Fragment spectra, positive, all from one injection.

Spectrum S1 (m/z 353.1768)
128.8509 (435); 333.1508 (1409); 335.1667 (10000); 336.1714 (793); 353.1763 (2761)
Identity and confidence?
Tentative composition C20H22FN4O+. (p = 0.77). It comes off at 393 s.
Peak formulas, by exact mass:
  353.1763 C20H22FN4O+ (precursor)
  335.1667 C20H20FN4+

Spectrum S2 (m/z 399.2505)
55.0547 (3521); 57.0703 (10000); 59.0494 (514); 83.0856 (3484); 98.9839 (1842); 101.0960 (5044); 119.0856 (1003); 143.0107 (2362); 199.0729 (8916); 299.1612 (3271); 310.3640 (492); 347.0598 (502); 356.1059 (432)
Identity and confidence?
The ion is C18H40O7P+. Class: Organic phosphoric acids and derivatives. (p = 1.00). It comes off at 391 s.
Peak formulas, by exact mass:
  299.1612 C12H28O6P+
  199.0729 C6H16O5P+
  143.0107 C2H8O5P+
  119.0856 C9H11+
  101.0960 C6H13O+
  98.9839 H4O4P+
  83.0856 C6H11+
  59.0494 C3H7O+
  57.0703 C4H9+
  55.0547 C4H7+

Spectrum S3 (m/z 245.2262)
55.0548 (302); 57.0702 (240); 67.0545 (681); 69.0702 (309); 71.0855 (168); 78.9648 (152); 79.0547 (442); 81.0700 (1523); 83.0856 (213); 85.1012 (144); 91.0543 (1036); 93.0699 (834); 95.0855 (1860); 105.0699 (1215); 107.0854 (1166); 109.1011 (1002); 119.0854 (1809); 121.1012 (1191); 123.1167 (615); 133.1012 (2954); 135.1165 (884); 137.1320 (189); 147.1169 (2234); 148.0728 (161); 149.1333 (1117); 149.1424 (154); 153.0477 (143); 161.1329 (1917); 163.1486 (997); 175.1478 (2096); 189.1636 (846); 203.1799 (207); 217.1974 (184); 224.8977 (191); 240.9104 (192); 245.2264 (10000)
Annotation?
The ion is C18H29+. (p = 1.00). It comes off at 391 s.
Peak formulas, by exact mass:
  245.2264 C18H29+ (precursor)
  203.1799 C15H23+
  189.1636 C14H21+
  175.1478 C13H19+
  163.1486 C12H19+
  161.1329 C12H17+
  149.1333 C11H17+
  147.1169 C11H15+
  137.1320 C10H17+
  135.1165 C10H15+
  133.1012 C10H13+
  123.1167 C9H15+
  121.1012 C9H13+
  119.0854 C9H11+
  109.1011 C8H13+
  107.0854 C8H11+
  105.0699 C8H9+
  95.0855 C7H11+
  93.0699 C7H9+
  91.0543 C7H7+
  85.1012 C6H13+
  83.0856 C6H11+
  81.0700 C6H9+
  79.0547 C6H7+
  71.0855 C5H11+
  69.0702 C5H9+
  67.0545 C5H7+
  57.0702 C4H9+
  55.0548 C4H7+

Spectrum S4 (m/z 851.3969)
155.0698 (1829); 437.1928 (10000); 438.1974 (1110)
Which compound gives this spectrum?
The ion is C48H60NaO12+. Class: Steroids and steroid derivatives. (p = 0.92). It comes off at 334 s.
Peak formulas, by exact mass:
  437.1928 C24H30NaO6+
  155.0698 C8H11O3+

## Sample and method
Organism: Homo sapiens
Instrument: Q Exactive
Material: saliva
Extract: 80% methanol
Time: 12:00 h
Data set: SEED - Saliva Dataset
Repository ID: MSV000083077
